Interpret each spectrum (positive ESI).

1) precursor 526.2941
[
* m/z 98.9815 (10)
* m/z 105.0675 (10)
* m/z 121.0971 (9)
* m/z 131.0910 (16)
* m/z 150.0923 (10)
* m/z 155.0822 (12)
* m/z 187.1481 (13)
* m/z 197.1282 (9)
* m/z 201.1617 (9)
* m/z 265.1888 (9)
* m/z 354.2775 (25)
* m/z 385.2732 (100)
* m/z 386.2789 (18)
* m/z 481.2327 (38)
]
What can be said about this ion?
Fragments: 481.2327 C25H38O7P+, 385.2732 C25H37O3+, 187.1481 C14H19+, 155.0822 C5H16O3P+. lysophosphatidylethanolamine; LPE 22:6; C27H44NO7P; [M+H]+. Eluted at 6.3 min.

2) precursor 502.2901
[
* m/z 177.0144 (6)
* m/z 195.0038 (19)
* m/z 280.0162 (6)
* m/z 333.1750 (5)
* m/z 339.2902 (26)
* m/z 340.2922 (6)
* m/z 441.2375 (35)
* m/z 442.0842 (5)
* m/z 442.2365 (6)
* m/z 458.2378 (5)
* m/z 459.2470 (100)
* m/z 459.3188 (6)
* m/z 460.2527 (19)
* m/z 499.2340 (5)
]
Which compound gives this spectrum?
Peaks explained: 459.2470 C21H41NaO7P+, 441.2375 C21H39NaO6P+. Level 3: C23H46NO7P | [M+Na]+ | LPE 18:1 or isomer. Compound class: lysophosphatidylethanolamine. Eluted at 6.7 min.

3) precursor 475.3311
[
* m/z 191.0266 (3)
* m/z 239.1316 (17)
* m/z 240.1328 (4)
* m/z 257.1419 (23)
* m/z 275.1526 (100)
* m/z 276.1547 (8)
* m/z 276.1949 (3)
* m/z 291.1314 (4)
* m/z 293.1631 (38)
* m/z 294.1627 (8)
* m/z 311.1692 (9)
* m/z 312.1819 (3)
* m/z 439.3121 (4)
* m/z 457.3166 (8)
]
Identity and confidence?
Not annotated. Eluted at 7.0 min.

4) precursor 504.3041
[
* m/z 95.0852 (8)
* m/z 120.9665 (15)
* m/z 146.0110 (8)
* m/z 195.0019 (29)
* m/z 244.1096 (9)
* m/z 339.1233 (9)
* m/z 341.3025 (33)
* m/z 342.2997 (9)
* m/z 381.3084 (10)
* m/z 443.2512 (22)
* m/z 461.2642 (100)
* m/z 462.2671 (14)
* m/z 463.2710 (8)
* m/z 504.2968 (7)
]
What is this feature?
Fragment formulas: 461.2642 C21H43NaO7P+, 443.2512 C21H41NaO6P+, 341.3025 C21H41O3+, 195.0019 C3H9NaO6P+. Tentative: LPE 18:0 (C23H48NO7P, [M+Na]+). Eluted at 7.1 min.

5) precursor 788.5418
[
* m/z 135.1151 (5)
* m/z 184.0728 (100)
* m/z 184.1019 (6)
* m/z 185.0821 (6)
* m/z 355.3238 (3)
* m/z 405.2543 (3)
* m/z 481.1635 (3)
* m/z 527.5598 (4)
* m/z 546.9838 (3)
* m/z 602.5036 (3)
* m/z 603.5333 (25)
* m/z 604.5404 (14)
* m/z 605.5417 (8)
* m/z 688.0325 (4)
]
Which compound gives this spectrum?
Ion C42H79NO10P+, likely [M+H]+ of C42H78NO10P; structure open. Likely class: Glycerophospholipids. Confidence 0.94. Eluted at 7.5 min.

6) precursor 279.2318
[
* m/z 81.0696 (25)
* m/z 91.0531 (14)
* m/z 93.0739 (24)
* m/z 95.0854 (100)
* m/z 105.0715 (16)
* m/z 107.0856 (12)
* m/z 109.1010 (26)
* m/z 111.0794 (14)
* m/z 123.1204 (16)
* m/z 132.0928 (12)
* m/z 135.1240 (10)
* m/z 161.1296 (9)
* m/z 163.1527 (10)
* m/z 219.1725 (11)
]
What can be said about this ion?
The ion is C18H31O2+. Confidence 1.00. Eluted at 7.7 min.

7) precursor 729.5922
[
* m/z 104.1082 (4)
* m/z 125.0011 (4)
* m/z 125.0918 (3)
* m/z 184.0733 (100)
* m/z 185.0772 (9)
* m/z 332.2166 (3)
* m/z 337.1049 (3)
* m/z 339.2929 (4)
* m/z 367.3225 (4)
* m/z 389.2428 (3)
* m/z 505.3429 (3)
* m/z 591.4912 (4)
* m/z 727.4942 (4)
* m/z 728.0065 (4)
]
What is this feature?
Lipid: SM 36:2;O2 (C41H81N2O6P, [M+H]+). Eluted at 9.2 min.

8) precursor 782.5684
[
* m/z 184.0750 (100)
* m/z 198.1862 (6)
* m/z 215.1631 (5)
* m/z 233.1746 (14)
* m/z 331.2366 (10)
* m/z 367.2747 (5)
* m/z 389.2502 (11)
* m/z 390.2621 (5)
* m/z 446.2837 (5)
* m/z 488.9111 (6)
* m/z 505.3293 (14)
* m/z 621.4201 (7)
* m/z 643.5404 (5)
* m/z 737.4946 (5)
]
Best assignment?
Lipid PC 36:4 (C44H80NO8P, [M+H]+); chains and positions are not fixed. Confidence 1.00. Eluted at 9.7 min.

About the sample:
Organism or sample type: Homo sapiens
MS platform: maXis
Clinical group: healthy
Material: breast milk
Extract: methanol-water (4:1)
Method: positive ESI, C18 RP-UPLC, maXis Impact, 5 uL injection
